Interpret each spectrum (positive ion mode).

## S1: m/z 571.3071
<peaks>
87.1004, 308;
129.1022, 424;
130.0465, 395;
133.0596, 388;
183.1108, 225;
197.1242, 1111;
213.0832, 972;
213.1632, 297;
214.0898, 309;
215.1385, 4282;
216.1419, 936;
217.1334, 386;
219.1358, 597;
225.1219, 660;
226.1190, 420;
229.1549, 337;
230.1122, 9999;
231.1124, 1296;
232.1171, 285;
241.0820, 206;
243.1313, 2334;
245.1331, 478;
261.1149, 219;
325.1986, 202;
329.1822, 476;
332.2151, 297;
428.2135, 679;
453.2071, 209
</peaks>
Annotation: Likely formula C25H42N6O9 ([M+H]+, ion C25H43N6O9+). Observed at 158 s.
Peaks: 129.1022 C6H13N2O+; 215.1385 C10H19N2O3+; 219.1358 C14H19O2+; 225.1219 C11H17N2O3+; 230.1122 C9H16N3O4+; 231.1124 C13H15N2O2+; 329.1822 C19H25N2O3+; 428.2135 C23H30N3O5+
Candidates for C25H42N6O9 [M+H]+, with the chance of each: CCC(C)C(NC(=O)C(N)CCC(=O)O)C(=O)NC(C(=O)N1CCCC1C(=O)NC(CC(N)=O)C(=O)O)C(C)C: 0.49; something else: 0.51

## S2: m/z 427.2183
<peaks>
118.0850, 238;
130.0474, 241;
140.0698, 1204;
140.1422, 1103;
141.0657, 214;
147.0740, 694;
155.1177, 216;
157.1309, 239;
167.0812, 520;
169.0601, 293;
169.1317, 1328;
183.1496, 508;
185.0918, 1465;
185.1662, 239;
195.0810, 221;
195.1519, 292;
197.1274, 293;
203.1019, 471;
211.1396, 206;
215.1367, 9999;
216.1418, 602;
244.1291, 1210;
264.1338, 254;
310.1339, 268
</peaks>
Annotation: Composition C19H31N4O7+; not identified further. Observed at 143 s.
Peaks: 140.0698 C7H10NO2+; 140.1422 C9H18N+; 147.0740 C5H11N2O3+; 167.0812 C8H11N2O2+; 169.1317 C9H17N2O+; 185.0918 C8H13N2O3+; 203.1019 C8H15N2O4+; 215.1367 C10H19N2O3+
Candidates for C19H32N4O8 [M+H-H2O]+, with the chance of each: CC(C)C(NC(=O)C1CCCN1C(=O)C(NC(=O)C(N)CCC(=O)O)C(C)O)C(=O)O (in silico): 0.17; something else: 0.83

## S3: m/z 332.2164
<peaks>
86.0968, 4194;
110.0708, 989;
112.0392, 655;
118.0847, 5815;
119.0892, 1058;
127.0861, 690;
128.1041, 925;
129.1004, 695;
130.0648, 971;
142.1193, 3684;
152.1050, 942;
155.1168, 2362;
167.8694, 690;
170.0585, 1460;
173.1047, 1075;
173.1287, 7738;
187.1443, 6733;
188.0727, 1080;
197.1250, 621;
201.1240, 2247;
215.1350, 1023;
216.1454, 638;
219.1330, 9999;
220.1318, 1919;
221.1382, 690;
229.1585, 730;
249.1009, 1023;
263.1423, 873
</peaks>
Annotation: Likely formula C15H29N3O5 ([M+H]+, ion C15H30N3O5+). Observed at 158 s.
Peaks: 86.0968 C5H12N+; 110.0708 C5H8N3+; 112.0392 C5H6NO2+; 118.0847 C5H12NO2+; 127.0861 C6H11N2O+; 129.1004 C6H13N2O+; 130.0648 C9H8N+; 152.1050 C9H14NO+; 155.1168 C8H15N2O+; 170.0585 C11H8NO+; 173.1047 C11H13N2+; 197.1250 C10H17N2O2+; 215.1350 C10H19N2O3+; 219.1330 C9H19N2O4+; 220.1318 C13H18NO2+

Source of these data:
Source: Staphylococcus aureus
Instrument: impact
Strain: D712
Time: 3.75 h
Method: positive polarity, MS2
Medium: RPMI + 10% LB
Project: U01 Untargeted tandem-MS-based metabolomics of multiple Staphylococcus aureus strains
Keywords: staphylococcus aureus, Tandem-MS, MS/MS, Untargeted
